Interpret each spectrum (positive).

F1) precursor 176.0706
176.0705=58.1[precursor] 158.0600=77.0[C10H8NO+ (H2O lost)] 131.0492=100.0[C9H7O+ (CH3NO lost)] 130.0653=33.4[C9H8N+ (CH2O2 lost)] 103.0546=11.6[C8H7+ (C2H3NO2 lost)]
Call: C10H10NO2+; most likely C10H9NO2 as [M+H]+. No structure assigned. (p = 0.85). Eluted at 3.1 min.

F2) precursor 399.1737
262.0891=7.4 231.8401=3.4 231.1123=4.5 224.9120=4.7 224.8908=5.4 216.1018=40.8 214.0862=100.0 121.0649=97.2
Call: Unassigned. Eluted at 3.2 min.

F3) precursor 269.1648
269.1649=4.0[precursor] 122.0966=25.0[C8H12N+] 120.0809=100.0[C8H10N+] 105.0702=23.5[C8H9+] 74.0971=5.4[C4H12N+]
Call: C17H21N2O+; most likely C17H20N2O as [M+H]+. No structure assigned. (p = 0.99). Eluted at 3.3 min.
Structure candidates for C17H20N2O [M+H]+, most likely first: 2-amino-3-phenyl-N-(2-phenylethyl)propanamide, NC(Cc1ccccc1)C(=O)NCCc1ccccc1 (in silico) (0.14); not listed (0.86)

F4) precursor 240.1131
240.1130=50.5[precursor] 123.0554=100.0[C6H7N2O+] 118.0654=17.6[C8H8N+] 95.0607=38.7[C5H7N2+]
Call: C14H14N3O+; most likely C14H13N3O as [M+H]+. No structure assigned. Likely class: Indoles and derivatives. (p = 0.96). Eluted at 3.2 min.

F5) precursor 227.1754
227.1752=30.6[precursor] 199.1804=9.2[C11H23N2O+ (CO lost)] 182.1538=25.2[C11H20NO+ (CH3NO lost)] 154.1589=14.9[C10H20N+ (C2H3NO2 lost)] 114.0915=15.6[C6H12NO+] 98.0967=3.9 86.0969=100.0[C5H12N+] 72.0450=5.9[C3H6NO+]
Call: Ion formula C12H23N2O2+; adduct and structure open. Likely class: Carboxylic acids and derivatives. (p = 1.00). Eluted at 3.2 min.

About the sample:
Species: Escherichia coli
MS platform: Q Exactive HF
Study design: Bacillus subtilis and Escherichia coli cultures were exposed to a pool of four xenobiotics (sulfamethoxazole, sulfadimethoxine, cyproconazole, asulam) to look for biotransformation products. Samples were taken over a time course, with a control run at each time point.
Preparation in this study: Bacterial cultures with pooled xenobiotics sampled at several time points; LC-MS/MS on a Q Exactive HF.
Time: time point 9
Method: Q Exactive HF
Dataset: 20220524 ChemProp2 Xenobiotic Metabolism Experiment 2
